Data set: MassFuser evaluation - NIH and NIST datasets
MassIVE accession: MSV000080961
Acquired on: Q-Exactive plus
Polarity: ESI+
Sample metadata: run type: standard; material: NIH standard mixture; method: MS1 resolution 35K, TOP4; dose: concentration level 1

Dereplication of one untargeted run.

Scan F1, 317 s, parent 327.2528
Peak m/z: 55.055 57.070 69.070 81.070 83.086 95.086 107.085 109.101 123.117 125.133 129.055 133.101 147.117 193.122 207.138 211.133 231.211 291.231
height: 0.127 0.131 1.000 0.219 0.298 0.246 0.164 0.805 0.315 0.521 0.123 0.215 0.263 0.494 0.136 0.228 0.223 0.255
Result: C19H35O4+; most likely C19H34O4 as [M+H]+. No structure assigned.

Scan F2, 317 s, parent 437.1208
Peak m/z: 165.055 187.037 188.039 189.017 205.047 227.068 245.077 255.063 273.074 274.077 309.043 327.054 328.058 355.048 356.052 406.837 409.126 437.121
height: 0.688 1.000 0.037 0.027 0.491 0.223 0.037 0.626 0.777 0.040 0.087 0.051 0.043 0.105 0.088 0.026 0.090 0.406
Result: Composition C22H22NaO8+; not identified further.

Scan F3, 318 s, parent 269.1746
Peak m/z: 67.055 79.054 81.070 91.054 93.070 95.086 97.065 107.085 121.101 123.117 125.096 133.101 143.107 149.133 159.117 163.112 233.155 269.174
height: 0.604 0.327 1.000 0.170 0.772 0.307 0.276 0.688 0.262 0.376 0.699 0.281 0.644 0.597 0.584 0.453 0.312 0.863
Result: Level 3: related to the [M+H-H2O]+ ion of Dodecanedioic acid, O=C(O)CCCCCCCCCCC(=O)O, with +C3H4O (+56.0262 Da). Ion formula C15H25O4+. The link is tentative.

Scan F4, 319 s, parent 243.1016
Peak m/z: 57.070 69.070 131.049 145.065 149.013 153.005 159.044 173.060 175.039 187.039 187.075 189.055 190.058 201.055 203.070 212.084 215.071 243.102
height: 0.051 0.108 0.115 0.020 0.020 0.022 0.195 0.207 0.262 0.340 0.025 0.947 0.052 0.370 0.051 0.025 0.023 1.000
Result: Composition C15H15O3+; not identified further. Likely class: Coumarins and derivatives.

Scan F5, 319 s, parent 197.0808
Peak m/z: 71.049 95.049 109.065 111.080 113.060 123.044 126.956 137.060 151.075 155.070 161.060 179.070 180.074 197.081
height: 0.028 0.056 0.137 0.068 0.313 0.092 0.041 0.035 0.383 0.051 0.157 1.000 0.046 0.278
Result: Composition C10H13O4+; not identified further. Possibly formed in the source.

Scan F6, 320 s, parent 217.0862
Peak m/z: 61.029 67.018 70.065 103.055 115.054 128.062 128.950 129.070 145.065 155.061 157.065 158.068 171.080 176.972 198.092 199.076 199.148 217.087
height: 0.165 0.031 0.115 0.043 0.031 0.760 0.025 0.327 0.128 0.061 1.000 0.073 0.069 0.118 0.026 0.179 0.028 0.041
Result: Precursor ion composition C13H13O3+; no structure assigned.

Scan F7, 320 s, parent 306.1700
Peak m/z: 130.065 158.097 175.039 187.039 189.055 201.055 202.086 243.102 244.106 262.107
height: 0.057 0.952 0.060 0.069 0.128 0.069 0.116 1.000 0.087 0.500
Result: Composition C17H24NO4+; not identified further. Likely class: Coumarins and derivatives.

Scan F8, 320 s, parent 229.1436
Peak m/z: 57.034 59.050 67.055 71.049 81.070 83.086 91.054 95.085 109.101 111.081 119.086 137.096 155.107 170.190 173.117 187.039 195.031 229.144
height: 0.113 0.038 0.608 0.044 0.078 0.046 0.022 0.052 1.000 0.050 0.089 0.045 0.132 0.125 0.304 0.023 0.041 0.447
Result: C12H21O4+; most likely C12H20O4 as [M+H]+. No structure assigned.

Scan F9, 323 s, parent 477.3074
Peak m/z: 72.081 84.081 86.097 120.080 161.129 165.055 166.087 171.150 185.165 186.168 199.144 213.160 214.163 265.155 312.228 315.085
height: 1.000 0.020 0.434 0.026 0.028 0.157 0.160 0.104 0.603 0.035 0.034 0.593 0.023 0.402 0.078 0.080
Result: C25H41N4O5+; most likely C25H40N4O5 as [M+H]+. No structure assigned. Likely class: Polypeptides.
Ranked candidates for C25H40N4O5 [M+H]+: CCC(C)C(N)C(=O)NC(C(=O)NC(C(=O)NC(Cc1ccccc1)C(=O)O)C(C)C)C(C)C (in silico): 0.19; CC(C)CC(N)C(=O)NC(C(=O)NC(C(=O)NC(Cc1ccccc1)C(=O)O)C(C)C)C(C)C (in silico): 0.03; not listed: 0.78

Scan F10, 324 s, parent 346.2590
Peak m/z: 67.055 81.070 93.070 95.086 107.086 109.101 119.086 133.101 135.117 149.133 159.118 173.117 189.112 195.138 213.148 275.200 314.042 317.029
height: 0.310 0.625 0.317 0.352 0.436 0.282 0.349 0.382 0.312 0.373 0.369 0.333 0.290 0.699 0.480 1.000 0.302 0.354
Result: C18H36NO5+; most likely C18H32O5 as [M+NH4]+. No structure assigned. Likely class: Fatty Acyls.

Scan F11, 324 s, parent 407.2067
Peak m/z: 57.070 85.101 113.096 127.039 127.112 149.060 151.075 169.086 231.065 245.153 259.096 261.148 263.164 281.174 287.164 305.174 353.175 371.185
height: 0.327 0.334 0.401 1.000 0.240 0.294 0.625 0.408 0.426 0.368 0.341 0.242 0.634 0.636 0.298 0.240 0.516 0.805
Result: C22H31O7+; most likely C22H30O7 as [M+H]+. No structure assigned.
Ranked candidates for C22H30O7 [M+H]+: Trichopsistide B, CCCCCCC1OC23CCC(O)C4(O)Oc5cc(C)oc(=O)c5C(CC1O2)C34: 0.17; not listed: 0.83

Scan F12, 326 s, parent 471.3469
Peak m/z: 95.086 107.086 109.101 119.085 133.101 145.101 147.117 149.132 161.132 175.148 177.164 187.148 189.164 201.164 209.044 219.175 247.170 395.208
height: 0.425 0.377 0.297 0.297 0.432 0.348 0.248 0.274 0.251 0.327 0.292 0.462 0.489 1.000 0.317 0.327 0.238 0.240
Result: Composition C30H47O4+; not identified further. Likely class: Prenol lipids.

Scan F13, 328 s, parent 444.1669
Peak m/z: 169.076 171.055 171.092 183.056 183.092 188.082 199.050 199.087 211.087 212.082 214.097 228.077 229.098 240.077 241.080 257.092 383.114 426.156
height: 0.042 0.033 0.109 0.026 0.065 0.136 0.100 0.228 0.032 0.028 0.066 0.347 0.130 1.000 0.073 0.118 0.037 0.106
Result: C24H22N5O4+; most likely C24H21N5O4 as [M+H]+. No structure assigned. Likely class: Diazanaphthalenes.

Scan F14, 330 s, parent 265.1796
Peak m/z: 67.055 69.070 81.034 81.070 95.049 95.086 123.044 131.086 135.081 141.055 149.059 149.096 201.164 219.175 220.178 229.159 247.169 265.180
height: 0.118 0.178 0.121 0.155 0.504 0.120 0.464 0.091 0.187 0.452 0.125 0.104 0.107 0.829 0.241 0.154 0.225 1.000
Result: Composition C16H25O3+; not identified further.

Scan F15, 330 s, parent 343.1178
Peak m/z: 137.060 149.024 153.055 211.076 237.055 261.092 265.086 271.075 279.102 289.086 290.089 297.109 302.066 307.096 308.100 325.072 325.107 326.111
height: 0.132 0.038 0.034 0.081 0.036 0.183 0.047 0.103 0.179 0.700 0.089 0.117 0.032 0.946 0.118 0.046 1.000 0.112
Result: Formula C19H18O6 ([M+H]+), rings plus double bonds: 11. No structure assigned.

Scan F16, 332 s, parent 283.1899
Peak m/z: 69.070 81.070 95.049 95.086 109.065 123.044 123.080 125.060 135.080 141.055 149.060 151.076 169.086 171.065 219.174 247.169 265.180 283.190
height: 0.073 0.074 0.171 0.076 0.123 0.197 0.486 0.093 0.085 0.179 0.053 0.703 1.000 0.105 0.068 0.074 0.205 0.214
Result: Composition C16H27O4+; not identified further.

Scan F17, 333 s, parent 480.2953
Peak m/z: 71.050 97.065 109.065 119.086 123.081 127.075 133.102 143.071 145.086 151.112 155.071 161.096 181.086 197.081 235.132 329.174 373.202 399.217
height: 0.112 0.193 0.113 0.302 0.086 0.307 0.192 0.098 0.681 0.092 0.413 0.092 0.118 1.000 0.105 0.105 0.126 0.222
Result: Composition C26H42NO7+; not identified further.

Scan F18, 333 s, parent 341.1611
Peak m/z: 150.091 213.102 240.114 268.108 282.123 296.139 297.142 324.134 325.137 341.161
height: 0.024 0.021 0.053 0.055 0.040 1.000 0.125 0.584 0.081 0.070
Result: Ion formula probably C18H21N4O3+.

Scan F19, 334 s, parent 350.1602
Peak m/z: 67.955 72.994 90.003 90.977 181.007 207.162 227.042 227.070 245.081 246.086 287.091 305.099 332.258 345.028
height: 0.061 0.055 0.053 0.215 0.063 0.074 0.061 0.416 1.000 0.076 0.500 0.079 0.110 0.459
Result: C18H24NO6+; most likely C18H20O6 as [M+NH4]+. No structure assigned. Likely class: Coumarins and derivatives.
Ranked candidates for C18H20O6 [M+NH4]+: CCOC1c2c(ccc3ccc(=O)oc23)OC(C)(C)C1OC(C)=O (in silico): 0.14; not listed: 0.86

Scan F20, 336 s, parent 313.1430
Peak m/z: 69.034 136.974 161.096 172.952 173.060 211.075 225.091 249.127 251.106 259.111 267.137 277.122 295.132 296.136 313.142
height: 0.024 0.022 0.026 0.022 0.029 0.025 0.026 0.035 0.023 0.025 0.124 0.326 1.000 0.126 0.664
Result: C19H21O4+; most likely C19H20O4 as [M+H]+. No structure assigned.
Ranked candidates for C19H20O4 [M+H]+: O=C1CCCCc2ccc(O)c(c2)-c2cc(ccc2O)CC1O: 0.16; O=C1CCc2ccc(O)c(c2)-c2cc(ccc2O)CCC(O)C1: 0.05; not listed: 0.79

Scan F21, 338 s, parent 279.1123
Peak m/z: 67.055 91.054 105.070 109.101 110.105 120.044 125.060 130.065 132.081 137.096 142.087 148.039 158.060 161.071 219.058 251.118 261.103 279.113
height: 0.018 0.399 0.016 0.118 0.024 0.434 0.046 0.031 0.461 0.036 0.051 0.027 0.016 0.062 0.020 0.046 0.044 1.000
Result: [M+H]+ of 3-benzylidene-4-methyl-1H-1,4-benzodiazepine-2,5-dione (C17H14N2O2); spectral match. CN1C(=O)c2ccccc2NC(=O)C1=Cc1ccccc1

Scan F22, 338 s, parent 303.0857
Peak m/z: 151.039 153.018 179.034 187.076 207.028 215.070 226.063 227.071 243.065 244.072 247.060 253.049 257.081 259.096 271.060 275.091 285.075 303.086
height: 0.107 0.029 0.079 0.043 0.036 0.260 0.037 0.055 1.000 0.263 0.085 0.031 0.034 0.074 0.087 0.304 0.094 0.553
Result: C16H15O6+; most likely C16H14O6 as [M+H]+. No structure assigned. Likely class: Benzopyrans.

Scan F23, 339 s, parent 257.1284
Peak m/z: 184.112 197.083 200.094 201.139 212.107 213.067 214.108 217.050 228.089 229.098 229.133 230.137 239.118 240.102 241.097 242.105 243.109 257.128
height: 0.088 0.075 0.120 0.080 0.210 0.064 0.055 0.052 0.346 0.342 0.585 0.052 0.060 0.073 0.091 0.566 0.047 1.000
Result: Composition C15H17N2O2+; not identified further.

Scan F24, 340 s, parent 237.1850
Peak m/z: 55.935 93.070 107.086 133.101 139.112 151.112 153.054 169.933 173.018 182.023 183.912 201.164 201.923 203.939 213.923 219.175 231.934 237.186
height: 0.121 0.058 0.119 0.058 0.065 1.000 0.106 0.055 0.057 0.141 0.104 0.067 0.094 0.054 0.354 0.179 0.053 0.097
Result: Composition C15H25O2+; not identified further.

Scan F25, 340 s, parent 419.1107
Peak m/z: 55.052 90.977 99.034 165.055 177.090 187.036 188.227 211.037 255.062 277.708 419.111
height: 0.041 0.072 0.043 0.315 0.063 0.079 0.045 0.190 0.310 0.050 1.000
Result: C22H20NaO7+; most likely C22H20O7 as [M+Na]+. No structure assigned. Likely class: Azaphilones.
Ranked candidates for C22H20O7 [M+Na]+: CC=CC1=CC2=CC(=O)C(C)(OC(=O)c3c(C)cc(O)cc3OC)C(=O)C2=CO1: 0.30; not listed: 0.70

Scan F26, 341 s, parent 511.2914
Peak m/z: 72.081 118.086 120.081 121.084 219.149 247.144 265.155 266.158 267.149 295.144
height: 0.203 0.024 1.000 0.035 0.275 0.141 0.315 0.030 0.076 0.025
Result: Composition C28H39N4O5+; not identified further. Likely class: Polypeptides.

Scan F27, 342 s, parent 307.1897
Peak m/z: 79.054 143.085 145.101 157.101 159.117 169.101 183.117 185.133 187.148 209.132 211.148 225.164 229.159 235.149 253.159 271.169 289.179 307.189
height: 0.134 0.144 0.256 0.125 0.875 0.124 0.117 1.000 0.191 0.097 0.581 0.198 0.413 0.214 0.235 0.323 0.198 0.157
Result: C18H27O4+; most likely C18H26O4 as [M+H]+. No structure assigned. Likely class: Lactones.
Ranked candidates: Compactin diol lactone, CC1C=CC2=CCCC(O)C2C1CCC1CC(O)CC(=O)O1 as [M+H]+: 0.44; CC1C=C2C=CCC(CCC3CC(O)CC(=O)O3)C2C(O)C1 as [M+H]+: 0.08; CC1C=CC2=CCCC(O)C2C1CCC(O)CC(O)CC(=O)O as [M+H-H2O]+: 0.05; not listed: 0.43

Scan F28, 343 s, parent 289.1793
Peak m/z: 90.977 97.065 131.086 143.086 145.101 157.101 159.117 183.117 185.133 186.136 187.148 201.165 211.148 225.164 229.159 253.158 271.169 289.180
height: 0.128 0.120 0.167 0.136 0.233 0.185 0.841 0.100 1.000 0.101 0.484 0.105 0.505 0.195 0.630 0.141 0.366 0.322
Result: Composition C18H25O3+; not identified further. Possibly an in-source product of F27.

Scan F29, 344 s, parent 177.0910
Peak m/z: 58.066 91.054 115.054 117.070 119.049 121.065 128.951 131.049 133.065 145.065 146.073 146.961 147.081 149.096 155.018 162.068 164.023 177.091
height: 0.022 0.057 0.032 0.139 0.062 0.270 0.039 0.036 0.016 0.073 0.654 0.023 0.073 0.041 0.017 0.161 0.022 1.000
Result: Composition C11H13O2+; not identified further. Possibly formed in the source.
